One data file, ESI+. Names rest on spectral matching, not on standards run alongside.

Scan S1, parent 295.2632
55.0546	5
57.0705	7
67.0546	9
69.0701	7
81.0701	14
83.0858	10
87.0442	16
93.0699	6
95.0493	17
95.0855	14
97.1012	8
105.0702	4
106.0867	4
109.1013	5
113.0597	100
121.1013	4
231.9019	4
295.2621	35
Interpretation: Fragments: 113.0597 C6H9O2+, 95.0493 C6H7O+. Ion formula C19H35O2+; adduct and structure open. RT 371 s.

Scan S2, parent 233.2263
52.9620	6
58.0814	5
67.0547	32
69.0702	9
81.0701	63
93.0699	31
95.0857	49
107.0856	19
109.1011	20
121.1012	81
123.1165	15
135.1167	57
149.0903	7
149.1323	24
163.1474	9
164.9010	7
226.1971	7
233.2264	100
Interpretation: Fragment formulas: 135.1167 C10H15+, 121.1012 C9H13+, 95.0857 C7H11+, 93.0699 C7H9+, 81.0701 C6H9+, 67.0547 C5H7+. Ion formula C17H29+; adduct and structure open. RT 377 s.

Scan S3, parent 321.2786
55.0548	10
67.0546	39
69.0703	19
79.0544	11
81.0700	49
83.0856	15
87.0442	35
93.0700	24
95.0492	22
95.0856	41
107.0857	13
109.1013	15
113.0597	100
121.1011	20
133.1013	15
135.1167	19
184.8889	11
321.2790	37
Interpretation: Peaks explained: 113.0597 C6H9O2+, 95.0856 C7H11+, 93.0700 C7H9+, 87.0442 C4H7O2+, 81.0700 C6H9+, 67.0546 C5H7+. Ion C21H37O2+, likely [M+H]+ of C21H36O2; structure open. RT 377 s.

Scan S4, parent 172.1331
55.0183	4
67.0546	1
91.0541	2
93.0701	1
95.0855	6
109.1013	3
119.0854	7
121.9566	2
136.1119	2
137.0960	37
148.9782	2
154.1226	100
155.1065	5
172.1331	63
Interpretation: Assigned ions: 154.1226 C9H16NO+, 137.0960 C9H13O+. Neutral formula C9H17NO2 ([M+H]+); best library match gabapentin, SMILES NCC1(CC(=O)O)CCCCC1. Isomers are not excluded. Class: Carboxylic acids and derivatives. RT 353 s.

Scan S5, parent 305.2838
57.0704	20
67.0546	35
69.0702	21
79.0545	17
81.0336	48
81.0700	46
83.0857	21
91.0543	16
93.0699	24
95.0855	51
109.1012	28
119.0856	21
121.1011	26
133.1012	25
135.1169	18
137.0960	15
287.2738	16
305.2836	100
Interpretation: Fragment formulas: 95.0855 C7H11+, 81.0700 C6H9+, 81.0336 C5H5O+. Ion formula C21H37O+; adduct and structure open. RT 379 s.

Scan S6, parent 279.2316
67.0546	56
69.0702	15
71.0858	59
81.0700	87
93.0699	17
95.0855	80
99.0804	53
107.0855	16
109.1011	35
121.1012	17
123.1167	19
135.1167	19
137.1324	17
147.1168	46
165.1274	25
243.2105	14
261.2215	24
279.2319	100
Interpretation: Fragments: 147.1168 C11H15+, 99.0804 C6H11O+, 95.0855 C7H11+, 81.0700 C6H9+, 71.0858 C5H11+, 67.0546 C5H7+. Ion formula C18H31O2+; adduct and structure open. RT 343 s.

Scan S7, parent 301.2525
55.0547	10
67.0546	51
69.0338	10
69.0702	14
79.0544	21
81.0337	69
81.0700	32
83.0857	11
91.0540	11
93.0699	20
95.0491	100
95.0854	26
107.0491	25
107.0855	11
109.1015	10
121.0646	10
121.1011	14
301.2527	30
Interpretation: Main product ions: 107.0491 C7H7O+, 95.0854 C7H11+, 95.0491 C6H7O+, 81.0700 C6H9+, 81.0337 C5H5O+, 67.0546 C5H7+. Ion formula C21H33O+; adduct and structure open. RT 379 s.
Possible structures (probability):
- 0.29 2-[(1E,8Z,11Z)-heptadeca-1,8,11-trienyl]furan, CCCCCC=CCC=CCCCCCC=Cc1ccco1 as [M+H]+
- 0.09 1,4-Epoxy-16-hydroxyheneicos-1,3,12,14-tetraene, CCCCCC(O)C=CC=CCCCCCCCc1ccco1 as [M+H-H2O]+
- 0.62 something else

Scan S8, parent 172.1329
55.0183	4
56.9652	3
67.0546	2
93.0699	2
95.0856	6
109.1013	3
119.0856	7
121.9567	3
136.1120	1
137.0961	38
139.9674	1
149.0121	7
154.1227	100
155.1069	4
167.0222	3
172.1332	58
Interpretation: Peaks explained: 155.1069 C9H15O2+, 154.1227 C9H16NO+, 137.0961 C9H13O+, 119.0856 C9H11+, 95.0856 C7H11+, 55.0183 C3H3O+. [M+H]+, C9H17NO2, C1CCC(CN)(CC(=O)O)CC1, gabapentin [level 2] A positional isomer or stereoisomer could give the same spectrum. Compound class: Organic acids and derivatives > Carboxylic acids and derivatives. RT 368 s.

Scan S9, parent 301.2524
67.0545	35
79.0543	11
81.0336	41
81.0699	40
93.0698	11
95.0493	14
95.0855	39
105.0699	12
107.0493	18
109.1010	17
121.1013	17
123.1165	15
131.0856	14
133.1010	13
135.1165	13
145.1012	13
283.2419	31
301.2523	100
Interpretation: Main product ions: 283.2419 C21H31+, 107.0493 C7H7O+, 95.0855 C7H11+, 81.0699 C6H9+, 81.0336 C5H5O+, 67.0545 C5H7+. Ion formula C21H33O+; adduct and structure open. RT 353 s.
Possible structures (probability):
- 0.26 2-[(1E,8Z,11Z)-heptadeca-1,8,11-trienyl]furan, CCCCCC=CCC=CCCCCCC=Cc1ccco1 as [M+H]+
- 0.09 1,4-Epoxy-16-hydroxyheneicos-1,3,12,14-tetraene, CCCCCC(O)C=CC=CCCCCCCCc1ccco1 as [M+H-H2O]+
- 0.65 something else

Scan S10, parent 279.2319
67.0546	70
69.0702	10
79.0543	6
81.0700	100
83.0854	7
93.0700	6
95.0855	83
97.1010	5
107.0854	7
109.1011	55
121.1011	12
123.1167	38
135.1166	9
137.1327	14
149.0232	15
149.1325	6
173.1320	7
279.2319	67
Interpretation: Assigned ions: 95.0855 C7H11+, 81.0700 C6H9+. Ion formula C18H31O2+; adduct and structure open. Likely class: Fatty Acyls. RT 372 s.

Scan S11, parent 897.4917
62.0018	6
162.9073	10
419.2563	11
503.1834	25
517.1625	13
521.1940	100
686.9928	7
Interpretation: No annotation. RT 341 s.

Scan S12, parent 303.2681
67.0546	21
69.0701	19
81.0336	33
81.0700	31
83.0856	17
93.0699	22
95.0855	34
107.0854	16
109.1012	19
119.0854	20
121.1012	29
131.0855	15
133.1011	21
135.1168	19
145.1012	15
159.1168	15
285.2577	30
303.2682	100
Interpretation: Fragment formulas: 95.0855 C7H11+, 81.0336 C5H5O+. Ion formula C21H35O+; adduct and structure open. RT 363 s.

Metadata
Source: Homo sapiens
MS platform: Q Exactive
Time: 14 days before diet
Treatment: Rox diet
Material: feces
Clinical group: rheumatoid arthritis
Title: Pilot Data - Human Rheumatoid arthritis
